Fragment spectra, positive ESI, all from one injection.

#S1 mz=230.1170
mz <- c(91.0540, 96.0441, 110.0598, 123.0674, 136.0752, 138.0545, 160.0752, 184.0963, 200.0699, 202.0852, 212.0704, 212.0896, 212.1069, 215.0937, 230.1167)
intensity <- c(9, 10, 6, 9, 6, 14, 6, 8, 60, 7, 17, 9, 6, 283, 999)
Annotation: Best ion formula, uncertain: C14H16NO2+. Elutes at 1.7 min.
Peaks:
  138.0545 C7H8NO2+
  200.0699 C12H10NO2+
  215.0937 C13H13NO2+•
  230.1167 C14H16NO2+ (precursor)

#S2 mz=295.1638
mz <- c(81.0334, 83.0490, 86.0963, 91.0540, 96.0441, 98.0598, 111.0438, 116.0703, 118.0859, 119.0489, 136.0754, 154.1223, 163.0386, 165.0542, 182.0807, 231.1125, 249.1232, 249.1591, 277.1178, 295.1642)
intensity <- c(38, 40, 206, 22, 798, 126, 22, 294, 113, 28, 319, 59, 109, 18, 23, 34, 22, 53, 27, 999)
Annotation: Formula C15H22N2O4 ([M+H]+), rings plus double bonds: 6. No structure assigned. Elutes at 1.6 min.
Peaks:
  81.0334 C5H5O+
  83.0490 C5H7O+
  86.0963 C5H12N+
  96.0441 C5H6NO+
  98.0598 C5H8NO+
  116.0703 C5H10NO2+
  118.0859 C5H12NO2+
  136.0754 C8H10NO+
  154.1223 C9H16NO+
  163.0386 C9H7O3+
  231.1125 C13H15N2O2+
  249.1591 C14H21N2O2+
  295.1642 C15H23N2O4+ (precursor)

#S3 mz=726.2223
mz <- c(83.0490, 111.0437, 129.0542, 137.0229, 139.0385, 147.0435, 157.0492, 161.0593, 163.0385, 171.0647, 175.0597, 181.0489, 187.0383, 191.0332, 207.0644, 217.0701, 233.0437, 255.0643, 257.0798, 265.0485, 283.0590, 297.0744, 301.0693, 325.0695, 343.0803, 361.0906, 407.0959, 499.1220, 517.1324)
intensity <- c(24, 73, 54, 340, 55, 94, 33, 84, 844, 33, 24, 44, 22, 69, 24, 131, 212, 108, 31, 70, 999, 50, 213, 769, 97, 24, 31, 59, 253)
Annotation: Best ion formula, uncertain: C32H40NO18+. Elutes at 1.7 min.
Peaks:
  111.0437 C6H7O2+
  129.0542 C6H9O3+
  137.0229 C7H5O3+
  139.0385 C7H7O3+
  147.0435 C9H7O2+
  161.0593 C10H9O2+
  163.0385 C9H7O3+
  181.0489 C9H9O4+
  191.0332 C10H7O4+
  217.0701 C9H13O6+
  233.0437 C12H9O5+
  255.0643 C15H11O4+
  265.0485 C16H9O4+
  283.0590 C16H11O5+
  297.0744 C17H13O5+
  301.0693 C16H13O6+
  325.0695 C18H13O6+
  343.0803 C18H15O7+
  499.1220 C25H23O11+
  517.1324 C25H25O12+

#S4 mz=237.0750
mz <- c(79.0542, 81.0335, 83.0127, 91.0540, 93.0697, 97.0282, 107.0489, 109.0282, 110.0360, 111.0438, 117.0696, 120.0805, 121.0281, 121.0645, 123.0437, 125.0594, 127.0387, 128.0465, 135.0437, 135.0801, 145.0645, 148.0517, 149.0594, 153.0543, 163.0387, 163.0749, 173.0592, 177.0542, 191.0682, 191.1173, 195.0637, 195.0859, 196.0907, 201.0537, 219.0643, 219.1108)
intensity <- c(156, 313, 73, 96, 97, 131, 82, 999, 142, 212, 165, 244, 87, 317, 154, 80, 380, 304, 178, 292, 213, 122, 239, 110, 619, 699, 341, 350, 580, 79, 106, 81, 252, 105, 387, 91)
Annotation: C12H13O5+ fits the precursor and fragments; [M+H]+ of C12H12O5. Structure not assigned. Elutes at 1.6 min.
Peaks:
  79.0542 C6H7+
  81.0335 C5H5O+
  83.0127 C4H3O2+
  91.0540 C7H7+
  93.0697 C7H9+
  97.0282 C5H5O2+
  107.0489 C7H7O+
  109.0282 C6H5O2+
  110.0360 C6H6O2+•
  111.0438 C6H7O2+
  117.0696 C9H9+
  121.0281 C7H5O2+
  121.0645 C8H9O+
  123.0437 C7H7O2+
  125.0594 C7H9O2+
  127.0387 C6H7O3+
  135.0437 C8H7O2+
  135.0801 C9H11O+
  145.0645 C10H9O+
  148.0517 C9H8O2+•
  149.0594 C9H9O2+
  153.0543 C8H9O3+
  163.0387 C9H7O3+
  163.0749 C10H11O2+
  173.0592 C11H9O2+
  177.0542 C10H9O3+
  201.0537 C12H9O3+
  219.0643 C12H11O4+

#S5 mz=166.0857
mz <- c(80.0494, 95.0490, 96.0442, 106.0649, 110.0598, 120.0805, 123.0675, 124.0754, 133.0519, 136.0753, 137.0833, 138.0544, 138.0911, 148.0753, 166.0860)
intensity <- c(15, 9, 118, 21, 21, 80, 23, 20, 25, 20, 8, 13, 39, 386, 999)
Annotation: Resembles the [M+H]+ spectrum of Loroquine (O=C1CCn2ccc(CO)c21, m/z 152.0706); the precursor differs by +CH2. Likely C9H11NO2, observed as [M+H]+. The link is tentative. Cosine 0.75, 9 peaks. Elutes at 1.7 min.
Peaks:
  80.0494 C5H6N+
  95.0490 C6H7O+
  96.0442 C5H6NO+
  106.0649 C7H8N+
  110.0598 C6H8NO+
  120.0805 C8H10N+
  124.0754 C7H10NO+
  136.0753 C8H10NO+
  138.0911 C8H12NO+
  148.0753 C9H10NO+
  166.0860 C9H12NO2+ (precursor)

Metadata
Acquired on: Q Exactive
Preparation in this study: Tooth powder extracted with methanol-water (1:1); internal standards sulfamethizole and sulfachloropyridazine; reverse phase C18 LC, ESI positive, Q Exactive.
Sample: extract: methanol-water (1:1); run type: standard; method: C18 reverse phase, ESI positive, Q Exactive; material: coffee stain extract
Dataset: phase2 1000 teeth
